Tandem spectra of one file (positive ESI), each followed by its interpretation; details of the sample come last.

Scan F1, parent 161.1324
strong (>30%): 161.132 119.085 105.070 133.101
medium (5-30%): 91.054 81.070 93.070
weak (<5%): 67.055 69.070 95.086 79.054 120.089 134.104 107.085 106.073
Ion formula C12H17+; adduct and structure open. Estimated probability 0.99. Retention time: 5.7 min.
Annotated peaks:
  161.132 C12H17+ precursor
  133.101 C10H13+ (loss of C2H4)
  119.085 C9H11+ (loss of C3H6)
  105.070 C8H9+ (loss of C4H8)
  95.086 C7H11+ (loss of C5H6)
  93.070 C7H9+ (loss of C5H8)
  91.054 C7H7+ (loss of C5H10)
  81.070 C6H9+ (loss of C6H8)
  79.054 C6H7+ (loss of C6H10)
  69.070 C5H9+ (loss of C7H8)
  67.055 C5H7+ (loss of C7H10)

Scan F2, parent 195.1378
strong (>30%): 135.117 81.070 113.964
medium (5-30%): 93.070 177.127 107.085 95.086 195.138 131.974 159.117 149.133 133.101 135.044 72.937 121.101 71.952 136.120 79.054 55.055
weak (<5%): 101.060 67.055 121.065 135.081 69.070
Likely formula C12H18O2 ([M+H]+, ion C12H19O2+). Class: Lactones. Estimated probability 0.96. Retention time: 5.7 min.
Annotated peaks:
  195.138 C12H19O2+ precursor
  177.127 C12H17O+ (loss of H2O)
  159.117 C12H15+ (loss of 2 H2O)
  149.133 C11H17+ (loss of CH2O2)
  135.117 C10H15+ (loss of C2H4O2)
  135.081 C9H11O+ (loss of C3H8O)
  133.101 C10H13+ (loss of C2H6O2)
  121.101 C9H13+ (loss of C3H6O2)
  121.065 C8H9O+ (loss of C4H10O)
  107.085 C8H11+ (loss of C4H8O2)
  101.060 C5H9O2+ (loss of C7H10)
  95.086 C7H11+
  93.070 C7H9+
  81.070 C6H9+
  79.054 C6H7+
  67.055 C5H7+
  55.055 C4H7+

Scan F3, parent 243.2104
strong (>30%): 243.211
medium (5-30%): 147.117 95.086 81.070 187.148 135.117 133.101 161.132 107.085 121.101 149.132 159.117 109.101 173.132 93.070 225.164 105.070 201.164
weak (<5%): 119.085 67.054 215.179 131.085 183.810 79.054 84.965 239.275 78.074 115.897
Ion formula C18H27+; adduct and structure open. Estimated probability 1.00. Retention time: 5.7 min.
Annotated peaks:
  243.211 C18H27+ precursor
  215.179 C16H23+ (loss of C2H4)
  201.164 C15H21+ (loss of C3H6)
  187.148 C14H19+ (loss of C4H8)
  173.132 C13H17+ (loss of C5H10)
  161.132 C12H17+ (loss of C6H10)
  159.117 C12H15+ (loss of C6H12)
  149.132 C11H17+ (loss of C7H10)
  147.117 C11H15+ (loss of C7H12)
  135.117 C10H15+
  133.101 C10H13+
  131.085 C10H11+
  121.101 C9H13+
  119.085 C9H11+
  109.101 C8H13+
  107.085 C8H11+
  105.070 C8H9+
  95.086 C7H11+
  93.070 C7H9+
  81.070 C6H9+
  79.054 C6H7+
  67.054 C5H7+

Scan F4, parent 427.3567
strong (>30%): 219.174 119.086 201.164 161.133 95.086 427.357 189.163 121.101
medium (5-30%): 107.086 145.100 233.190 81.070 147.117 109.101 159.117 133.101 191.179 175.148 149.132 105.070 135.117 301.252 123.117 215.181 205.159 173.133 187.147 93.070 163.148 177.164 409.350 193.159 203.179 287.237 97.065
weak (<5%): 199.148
Ion formula C29H47O2+; adduct and structure open. Estimated probability 1.00. Retention time: 5.9 min.
Annotated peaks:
  427.357 C29H47O2+ precursor
  301.252 C21H33O+
  287.237 C20H31O+
  233.190 C16H25O+
  219.174 C15H23O+
  205.159 C14H21O+
  203.179 C15H23+
  201.164 C15H21+
  199.148 C15H19+
  193.159 C13H21O+
  191.179 C14H23+
  189.163 C14H21+
  187.147 C14H19+
  177.164 C13H21+
  175.148 C13H19+
  173.133 C13H17+
  163.148 C12H19+
  161.133 C12H17+
  159.117 C12H15+
  149.132 C11H17+
  147.117 C11H15+
  145.100 C11H13+
  135.117 C10H15+
  133.101 C10H13+
  123.117 C9H15+
  121.101 C9H13+
  119.086 C9H11+
  109.101 C8H13+
  107.086 C8H11+
  105.070 C8H9+
  97.065 C6H9O+
  95.086 C7H11+
  93.070 C7H9+
  81.070 C6H9+

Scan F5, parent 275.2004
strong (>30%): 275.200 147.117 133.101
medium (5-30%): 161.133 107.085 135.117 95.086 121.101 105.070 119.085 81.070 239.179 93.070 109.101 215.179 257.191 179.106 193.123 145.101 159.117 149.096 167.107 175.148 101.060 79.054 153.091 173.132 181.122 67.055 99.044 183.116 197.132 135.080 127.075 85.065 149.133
Ion formula C18H27O2+; adduct and structure open. Estimated probability 1.00. Retention time: 5.7 min.
Annotated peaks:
  275.200 C18H27O2+ precursor
  257.191 C18H25O+ (loss of H2O)
  239.179 C18H23+ (loss of 2 H2O)
  215.179 C16H23+ (loss of C2H4O2)
  197.132 C15H17+ (loss of C3H10O2)
  193.123 C12H17O2+ (loss of C6H10)
  181.122 C11H17O2+ (loss of C7H10)
  179.106 C11H15O2+ (loss of C7H12)
  175.148 C13H19+
  173.132 C13H17+
  167.107 C10H15O2+
  161.133 C12H17+
  159.117 C12H15+
  153.091 C9H13O2+
  149.133 C11H17+
  149.096 C10H13O+
  147.117 C11H15+
  145.101 C11H13+
  135.117 C10H15+
  135.080 C9H11O+
  133.101 C10H13+
  127.075 C7H11O2+
  121.101 C9H13+
  119.085 C9H11+
  109.101 C8H13+
  107.085 C8H11+
  105.070 C8H9+
  101.060 C5H9O2+
  99.044 C5H7O2+
  95.086 C7H11+
  93.070 C7H9+
  85.065 C5H9O+
  81.070 C6H9+
  79.054 C6H7+
  67.055 C5H7+

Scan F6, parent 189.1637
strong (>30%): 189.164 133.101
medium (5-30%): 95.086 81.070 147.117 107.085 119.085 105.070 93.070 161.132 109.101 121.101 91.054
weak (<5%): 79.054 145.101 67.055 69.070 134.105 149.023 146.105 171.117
Ion formula C14H21+; adduct and structure open. Estimated probability 1.00. Retention time: 5.8 min.
Annotated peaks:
  189.164 C14H21+ precursor
  161.132 C12H17+ (loss of C2H4)
  147.117 C11H15+ (loss of C3H6)
  145.101 C11H13+ (loss of C3H8)
  133.101 C10H13+ (loss of C4H8)
  121.101 C9H13+ (loss of C5H8)
  119.085 C9H11+ (loss of C5H10)
  109.101 C8H13+ (loss of C6H8)
  107.085 C8H11+ (loss of C6H10)
  105.070 C8H9+ (loss of C6H12)
  95.086 C7H11+ (loss of C7H10)
  93.070 C7H9+ (loss of C7H12)
  91.054 C7H7+ (loss of C7H14)
  81.070 C6H9+
  79.054 C6H7+
  69.070 C5H9+
  67.055 C5H7+

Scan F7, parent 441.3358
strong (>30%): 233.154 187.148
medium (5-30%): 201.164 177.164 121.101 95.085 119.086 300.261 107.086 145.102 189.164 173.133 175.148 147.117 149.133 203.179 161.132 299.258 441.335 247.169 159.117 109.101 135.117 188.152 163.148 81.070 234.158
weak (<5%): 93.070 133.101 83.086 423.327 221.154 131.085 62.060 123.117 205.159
Ion formula C29H45O3+; adduct and structure open. Estimated probability 1.00. Retention time: 5.8 min.
Annotated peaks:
  441.335 C29H45O3+ precursor
  299.258 C18H35O3+
  247.169 C16H23O2+
  233.154 C15H21O2+
  203.179 C15H23+
  201.164 C15H21+
  189.164 C14H21+
  187.148 C14H19+
  177.164 C13H21+
  175.148 C13H19+
  173.133 C13H17+
  163.148 C12H19+
  161.132 C12H17+
  159.117 C12H15+
  149.133 C11H17+
  147.117 C11H15+
  145.102 C11H13+
  135.117 C10H15+
  133.101 C10H13+
  121.101 C9H13+
  119.086 C9H11+
  109.101 C8H13+
  107.086 C8H11+
  95.085 C7H11+
  93.070 C7H9+
  81.070 C6H9+

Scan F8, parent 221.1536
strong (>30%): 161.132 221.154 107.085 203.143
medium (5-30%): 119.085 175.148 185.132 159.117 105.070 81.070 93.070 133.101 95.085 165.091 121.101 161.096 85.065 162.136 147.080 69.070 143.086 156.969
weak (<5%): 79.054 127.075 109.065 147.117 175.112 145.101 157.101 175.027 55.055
Level 3: related to the [M+H-H2O]+ ion of Walleminone, C=C1CC(O)C(O)C(C)C(=O)CC2C1CC2(C)C, with -CH2 (-14.0157 Da). That gives C14H21O2+. The scaffold is a hypothesis. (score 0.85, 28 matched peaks). Retention time: 5.7 min.
Annotated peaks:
  221.154 C14H21O2+ precursor
  203.143 C14H19O+ (loss of H2O)
  185.132 C14H17+ (loss of 2 H2O)
  175.148 C13H19+ (loss of CH2O2)
  175.112 C12H15O+ (loss of C2H6O)
  165.091 C10H13O2+ (loss of C4H8)
  161.132 C12H17+ (loss of C2H4O2)
  161.096 C11H13O+ (loss of C3H8O)
  159.117 C12H15+ (loss of C2H6O2)
  157.101 C12H13+ (loss of C2H8O2)
  147.117 C11H15+ (loss of C3H6O2)
  147.080 C10H11O+ (loss of C4H10O)
  145.101 C11H13+ (loss of C3H8O2)
  143.086 C11H11+ (loss of C3H10O2)
  133.101 C10H13+ (loss of C4H8O2)
  127.075 C7H11O2+ (loss of C7H10)
  121.101 C9H13+
  119.085 C9H11+
  109.065 C7H9O+
  107.085 C8H11+
  105.070 C8H9+
  95.085 C7H11+
  93.070 C7H9+
  81.070 C6H9+
  79.054 C6H7+
  69.070 C5H9+
  55.055 C4H7+

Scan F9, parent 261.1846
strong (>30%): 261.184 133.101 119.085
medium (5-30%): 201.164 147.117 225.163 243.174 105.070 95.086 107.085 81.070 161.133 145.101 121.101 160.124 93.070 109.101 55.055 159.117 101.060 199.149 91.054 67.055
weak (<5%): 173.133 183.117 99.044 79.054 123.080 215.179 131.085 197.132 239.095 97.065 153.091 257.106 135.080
Ion formula C17H25O2+; adduct and structure open. Estimated probability 1.00. Retention time: 5.8 min.
Annotated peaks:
  261.184 C17H25O2+ precursor
  243.174 C17H23O+ (loss of H2O)
  225.163 C17H21+ (loss of 2 H2O)
  215.179 C16H23+ (loss of CH2O2)
  201.164 C15H21+ (loss of C2H4O2)
  199.149 C15H19+ (loss of C2H6O2)
  197.132 C15H17+ (loss of C2H8O2)
  183.117 C14H15+ (loss of C3H10O2)
  173.133 C13H17+ (loss of C4H8O2)
  161.133 C12H17+
  160.124 C12H16+•
  159.117 C12H15+
  153.091 C9H13O2+
  147.117 C11H15+
  145.101 C11H13+
  135.080 C9H11O+
  133.101 C10H13+
  131.085 C10H11+
  123.080 C8H11O+
  121.101 C9H13+
  119.085 C9H11+
  109.101 C8H13+
  107.085 C8H11+
  105.070 C8H9+
  101.060 C5H9O2+
  99.044 C5H7O2+
  97.065 C6H9O+
  95.086 C7H11+
  93.070 C7H9+
  91.054 C7H7+
  81.070 C6H9+
  79.054 C6H7+
  67.055 C5H7+
  55.055 C4H7+

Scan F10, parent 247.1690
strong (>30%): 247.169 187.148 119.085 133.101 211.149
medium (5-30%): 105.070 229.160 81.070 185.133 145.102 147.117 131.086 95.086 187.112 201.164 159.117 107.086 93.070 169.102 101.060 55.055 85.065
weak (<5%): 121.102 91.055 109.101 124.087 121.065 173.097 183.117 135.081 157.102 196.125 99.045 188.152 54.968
Ion formula C16H23O2+; adduct and structure open. Estimated probability 1.00. Retention time: 5.7 min.
Annotated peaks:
  247.169 C16H23O2+ precursor
  211.149 C16H19+ (loss of 2 H2O)
  201.164 C15H21+ (loss of CH2O2)
  187.148 C14H19+ (loss of C2H4O2)
  187.112 C13H15O+ (loss of C3H8O)
  185.133 C14H17+ (loss of C2H6O2)
  183.117 C14H15+ (loss of C2H8O2)
  173.097 C12H13O+ (loss of C4H10O)
  169.102 C13H13+ (loss of C3H10O2)
  159.117 C12H15+ (loss of C4H8O2)
  147.117 C11H15+
  145.102 C11H13+
  135.081 C9H11O+
  133.101 C10H13+
  131.086 C10H11+
  121.102 C9H13+
  121.065 C8H9O+
  119.085 C9H11+
  109.101 C8H13+
  107.086 C8H11+
  105.070 C8H9+
  101.060 C5H9O2+
  99.045 C5H7O2+
  95.086 C7H11+
  93.070 C7H9+
  91.055 C7H7+
  85.065 C5H9O+
  81.070 C6H9+
  55.055 C4H7+

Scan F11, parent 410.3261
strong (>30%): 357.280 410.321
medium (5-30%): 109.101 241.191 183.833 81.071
Ion formula C24H44NO4+; adduct and structure open. Estimated probability 1.00. Retention time: 5.7 min.
Candidates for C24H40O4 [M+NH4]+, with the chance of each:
  0.27 Hyodeoxycholic acid, CC(CCC(=O)O)C1CCC2C3CC(O)C4CC(O)CCC4(C)C3CCC12C
  0.03 CC1CCC2(C)C(C1)CC(O)C1C3CCC(C(C)CCC(=O)O)C3C(O)CC12
  0.03 CC1CC2C(C(O)CC3CC(O)CCC32C)C2CCC(CCCC(=O)O)C12C
  0.67 something else
Annotated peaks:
  357.280 C24H37O2+ (loss of 2 H2O + NH3)
  109.101 C8H13+
  81.071 C6H9+

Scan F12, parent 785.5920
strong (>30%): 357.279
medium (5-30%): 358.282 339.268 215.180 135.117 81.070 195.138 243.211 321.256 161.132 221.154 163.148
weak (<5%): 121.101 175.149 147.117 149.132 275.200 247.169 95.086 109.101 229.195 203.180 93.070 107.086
Ion formula C48H81O8+; adduct and structure open. Estimated probability 1.00. Retention time: 5.8 min.
Candidates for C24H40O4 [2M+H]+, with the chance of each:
  0.30 Deoxycholic acid, CC(CCC(=O)O)C1CCC2C3CCC4CC(O)CCC4(C)C3CC(O)C12C
  0.13 ChenoDeoxyCholic acid, CC(CCC(=O)O)C1CCC2C3C(O)CC4CC(O)CCC4(C)C3CCC12C
  0.05 Hyodeoxycholic acid, CC(CCC(=O)O)C1CCC2C3CC(O)C4CC(O)CCC4(C)C3CCC12C
  0.04 CC(CCC(=O)O)C1CCC2C3CCC4CC(O)CCC4(C)C3C(O)CC12C
  0.03 1beta,3alpha-Dihydroxy-5beta-cholan-24-oic Acid, CC(CCC(=O)O)C1CCC2C3CCC4CC(O)CC(O)C4(C)C3CCC12C
  0.45 something else
Annotated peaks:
  357.279 C24H37O2+
  339.268 C24H35O+
  275.200 C18H27O2+
  247.169 C16H23O2+
  243.211 C18H27+
  221.154 C14H21O2+
  215.180 C16H23+
  195.138 C12H19O2+
  175.149 C13H19+
  163.148 C12H19+
  161.132 C12H17+
  149.132 C11H17+
  147.117 C11H15+
  135.117 C10H15+
  121.101 C9H13+
  81.070 C6H9+

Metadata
Species: Rattus norvegicus
Acquired on: Q Exactive
Study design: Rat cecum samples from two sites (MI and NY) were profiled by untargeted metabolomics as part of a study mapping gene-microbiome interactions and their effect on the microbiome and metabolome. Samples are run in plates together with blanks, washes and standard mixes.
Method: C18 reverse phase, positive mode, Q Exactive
Setting: site MI
Material: cecum
Extract: 50% MeOH
Dataset: CMI - SEED - Cecum Metabolomics
MassIVE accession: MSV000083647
